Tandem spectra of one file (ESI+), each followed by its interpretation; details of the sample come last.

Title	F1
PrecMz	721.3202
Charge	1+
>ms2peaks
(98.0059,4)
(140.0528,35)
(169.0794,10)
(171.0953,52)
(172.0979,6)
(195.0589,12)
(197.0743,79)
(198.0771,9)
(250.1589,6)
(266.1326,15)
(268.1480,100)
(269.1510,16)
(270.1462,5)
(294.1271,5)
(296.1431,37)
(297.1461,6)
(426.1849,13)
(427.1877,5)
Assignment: Putatively Ritonavir (C37H48N6O5S2, [M+H]+): C(C)(C)c1nc(CN(C)C(=O)NC(C(=O)NC(Cc2ccccc2)CC(O)C(Cc2ccccc2)NC(=O)OCc2cncs2)C(C)C)cs1 Isomers are not excluded. (Carboxylic acids and derivatives). It comes off at 6.0 min.
Peaks: 98.0059 C4H4NS+ (piece *Cc1cncs1); 140.0528 C7H10NS+ (piece *Cc1csc(C(C)C)n1); 169.0794 C8H13N2S+ (piece *N(C)Cc1csc(C(C)C)n1); 171.0953 C8H15N2S+ (piece *N(C)Cc1csc(C(C)C)n1); 197.0743 C9H13N2OS+ (piece *C(=O)N(C)Cc1csc(C(C)C)n1); 268.1480 C13H22N3OS+ (piece *C(NC(=O)N(C)Cc1csc(C(C)C)n1)C(C)C)

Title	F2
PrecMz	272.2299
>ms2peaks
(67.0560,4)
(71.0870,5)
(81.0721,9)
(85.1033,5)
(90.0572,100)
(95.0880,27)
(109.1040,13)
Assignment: No annotation. It comes off at 6.3 min.

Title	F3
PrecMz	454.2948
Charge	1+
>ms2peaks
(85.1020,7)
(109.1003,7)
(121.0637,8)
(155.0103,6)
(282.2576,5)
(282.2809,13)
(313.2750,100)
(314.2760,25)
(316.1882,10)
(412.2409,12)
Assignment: lysophosphatidylethanolamine; LPE 16:0; C21H44NO7P; [M+H]+. The spectrum gives chain length, not branching or attachment site. It comes off at 6.3 min.
Peaks: 85.1020 C6H13+; 109.1003 C8H13+; 155.0103 C3H8O5P+; 316.1882 C12H31NO6P+

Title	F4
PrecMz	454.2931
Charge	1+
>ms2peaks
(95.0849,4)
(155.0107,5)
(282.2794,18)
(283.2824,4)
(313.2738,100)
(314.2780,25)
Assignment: Fragments are those of a lysophosphatidylethanolamine. Mass fits LPE 16:0, C21H44NO7P, as [M+H]+. It comes off at 6.4 min.
Peaks: 155.0107 C3H8O5P+; 282.2794 C18H36NO+; 313.2738 C19H37O3+

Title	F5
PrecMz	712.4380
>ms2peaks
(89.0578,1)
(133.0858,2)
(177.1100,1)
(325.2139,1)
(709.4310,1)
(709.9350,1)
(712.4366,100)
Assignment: No confident match or formula. It comes off at 8.0 min.

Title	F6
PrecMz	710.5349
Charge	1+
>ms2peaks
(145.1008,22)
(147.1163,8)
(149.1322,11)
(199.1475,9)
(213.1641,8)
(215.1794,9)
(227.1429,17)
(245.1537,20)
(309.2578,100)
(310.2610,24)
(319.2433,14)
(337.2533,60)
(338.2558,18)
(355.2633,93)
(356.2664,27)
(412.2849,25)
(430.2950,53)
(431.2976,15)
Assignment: C44H72NO6+; most likely C44H71NO6 as [M+H]+. No structure assigned. It comes off at 9.6 min.
Chance of each structure for C44H71NO6 [M+H]+: 0.21 CCCCCC=CCC=CCCCCCCCC(=O)OC1CCC2(C)C(CCC3C2CC(=O)C2(C)C(C(C)CCC(=O)NCC(=O)O)CCC32)C1 (in silico); 0.79 not listed
Peaks: 145.1008 C11H13+; 147.1163 C11H15+; 149.1322 C11H17+; 199.1475 C15H19+; 213.1641 C16H21+; 215.1794 C16H23+; 227.1429 C16H19O+; 245.1537 C16H21O2+; 309.2578 C23H33+; 337.2533 C24H33O+; 355.2633 C24H35O2+; 412.2849 C26H38NO3+; 430.2950 C26H40NO4+

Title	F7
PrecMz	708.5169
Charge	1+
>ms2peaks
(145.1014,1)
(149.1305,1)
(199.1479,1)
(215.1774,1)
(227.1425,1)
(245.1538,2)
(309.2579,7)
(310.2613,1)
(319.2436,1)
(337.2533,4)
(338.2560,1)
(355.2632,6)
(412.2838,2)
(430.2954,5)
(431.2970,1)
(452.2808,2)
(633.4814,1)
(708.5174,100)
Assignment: C42H71NNaO6+; most likely C42H71NO6 as [M+Na]+. No structure assigned. Likely class: Steroids and steroid derivatives. This ion alone may not settle the call. It comes off at 9.9 min.
Peaks: 145.1014 C11H13+; 199.1479 C15H19+; 227.1425 C16H19O+; 245.1538 C16H21O2+; 309.2579 C23H33+; 337.2533 C24H33O+; 355.2632 C24H35O2+; 412.2838 C26H38NO3+; 430.2954 C26H40NO4+; 708.5174 C42H71NNaO6+ (precursor)

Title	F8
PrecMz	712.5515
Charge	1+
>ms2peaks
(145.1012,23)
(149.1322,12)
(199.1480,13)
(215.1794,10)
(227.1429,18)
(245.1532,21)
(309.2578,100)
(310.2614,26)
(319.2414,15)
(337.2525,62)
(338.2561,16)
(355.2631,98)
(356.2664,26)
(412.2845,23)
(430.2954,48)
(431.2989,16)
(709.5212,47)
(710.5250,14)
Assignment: C44H74NO6+; most likely C44H73NO6 as [M+H]+. No structure assigned. Likely class: Steroids and steroid derivatives. It comes off at 10.0 min.
Chance of each structure for C44H73NO6 [M+H]+: 0.16 CCCCCCCCC=CCCCCCCCC(=O)OC1CCC2(C)C(CCC3C2CC(=O)C2(C)C(C(C)CCC(=O)NCC(=O)O)CCC32)C1 (in silico); 0.84 not listed
Peaks: 145.1012 C11H13+; 149.1322 C11H17+; 199.1480 C15H19+; 215.1794 C16H23+; 227.1429 C16H19O+; 245.1532 C16H21O2+; 309.2578 C23H33+; 319.2414 C24H31+; 337.2525 C24H33O+; 355.2631 C24H35O2+; 412.2845 C26H38NO3+; 430.2954 C26H40NO4+

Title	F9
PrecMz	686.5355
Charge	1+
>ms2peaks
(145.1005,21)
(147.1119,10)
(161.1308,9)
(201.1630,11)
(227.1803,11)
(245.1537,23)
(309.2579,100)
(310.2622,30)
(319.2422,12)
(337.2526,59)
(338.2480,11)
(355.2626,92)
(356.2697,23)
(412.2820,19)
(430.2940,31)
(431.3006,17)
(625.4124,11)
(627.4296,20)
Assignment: C42H72NO6+; most likely C42H71NO6 as [M+H]+. No structure assigned. Likely class: Steroids and steroid derivatives. It comes off at 10.0 min.
Chance of each structure for C42H71NO6 [M+H]+: 0.18 CCCCCCCCCCCCCCCC(=O)OC1CCC2(C)C(CCC3C2CC(=O)C2(C)C(C(C)CCC(=O)NCC(=O)O)CCC32)C1 (in silico); 0.82 not listed
Peaks: 145.1005 C11H13+; 201.1630 C15H21+; 227.1803 C17H23+; 245.1537 C16H21O2+; 309.2579 C23H33+; 319.2422 C24H31+; 337.2526 C24H33O+; 338.2480 C23H32NO+; 355.2626 C24H35O2+; 356.2697 C24H36O2+•; 412.2820 C23H40O6+•; 430.2940 C26H40NO4+

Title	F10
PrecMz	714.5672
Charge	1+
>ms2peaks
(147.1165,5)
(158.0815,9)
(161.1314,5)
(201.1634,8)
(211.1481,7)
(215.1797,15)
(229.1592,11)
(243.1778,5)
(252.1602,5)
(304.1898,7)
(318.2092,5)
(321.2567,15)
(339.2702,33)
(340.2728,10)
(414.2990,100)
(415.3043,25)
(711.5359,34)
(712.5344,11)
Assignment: C44H76NO6+; most likely C44H75NO6 as [M+H]+. No structure assigned. Likely class: Steroids and steroid derivatives. It comes off at 10.3 min.
Chance of each structure for C44H75NO6 [M+H]+: 0.14 CCCCCCCCC=CCCCCCCCC(=O)OC1CCC2(C)C(CCC3C2CC(O)C2(C)C(C(C)CCC(=O)NCC(=O)O)CCC32)C1 (in silico); 0.86 not listed
Peaks: 147.1165 C11H15+; 158.0815 C7H12NO3+; 161.1314 C12H17+; 201.1634 C15H21+; 211.1481 C16H19+; 215.1797 C16H23+; 229.1592 C16H21O+; 252.1602 C14H22NO3+; 304.1898 C18H26NO3+; 321.2567 C24H33+; 414.2990 C26H40NO3+

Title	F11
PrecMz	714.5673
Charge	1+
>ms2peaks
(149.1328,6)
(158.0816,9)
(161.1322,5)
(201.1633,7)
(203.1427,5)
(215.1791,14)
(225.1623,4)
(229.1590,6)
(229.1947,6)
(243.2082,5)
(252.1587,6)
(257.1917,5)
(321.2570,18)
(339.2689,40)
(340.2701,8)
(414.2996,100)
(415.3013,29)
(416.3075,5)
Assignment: C44H76NO6+; most likely C44H75NO6 as [M+H]+. No structure assigned. Likely class: Steroids and steroid derivatives. It comes off at 10.3 min.
Chance of each structure for C44H75NO6 [M+H]+: 0.14 CCCCCCCCC=CCCCCCCCC(=O)OC1CCC2(C)C(CCC3C2CC(O)C2(C)C(C(C)CCC(=O)NCC(=O)O)CCC32)C1 (in silico); 0.86 not listed
Peaks: 149.1328 C11H17+; 158.0816 C7H12NO3+; 161.1322 C12H17+; 201.1633 C15H21+; 203.1427 C14H19O+; 215.1791 C16H23+; 229.1590 C16H21O+; 229.1947 C17H25+; 252.1587 C14H22NO3+; 321.2570 C24H33+; 339.2689 C24H35O+; 414.2996 C26H40NO3+

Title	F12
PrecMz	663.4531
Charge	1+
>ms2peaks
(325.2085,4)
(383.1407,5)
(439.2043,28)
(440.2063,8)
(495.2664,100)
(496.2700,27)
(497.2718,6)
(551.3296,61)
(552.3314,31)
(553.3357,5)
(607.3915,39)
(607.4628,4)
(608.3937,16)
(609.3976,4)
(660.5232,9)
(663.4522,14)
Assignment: [M+H]+ of Tris(2,4-di-tert-butylphenyl)phosphate (C42H63O4P); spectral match. CC(C)(C)c1ccc(OP(=O)(Oc2ccc(C(C)(C)C)cc2C(C)(C)C)Oc2ccc(C(C)(C)C)cc2C(C)(C)C)c(C(C)(C)C)c1. It comes off at 10.9 min.
Peaks: 383.1407 C22H24O4P+; 439.2043 C26H32O4P+; 495.2664 C30H40O4P+; 551.3296 C34H48O4P+; 607.3915 C38H56O4P+ loss of C4H8; 663.4522 C42H64O4P+ (precursor)

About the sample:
Sample origin: Homo sapiens
Acquired on: maXis
Preparation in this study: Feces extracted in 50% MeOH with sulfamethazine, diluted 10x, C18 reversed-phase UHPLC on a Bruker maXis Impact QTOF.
Run details: method: C18 RP-UHPLC, Bruker maXis Impact; material: feces; extract: 50% methanol; treatment: no buffer; clinical group: HIV infection with opioid and methamphetamine addiction
Dataset: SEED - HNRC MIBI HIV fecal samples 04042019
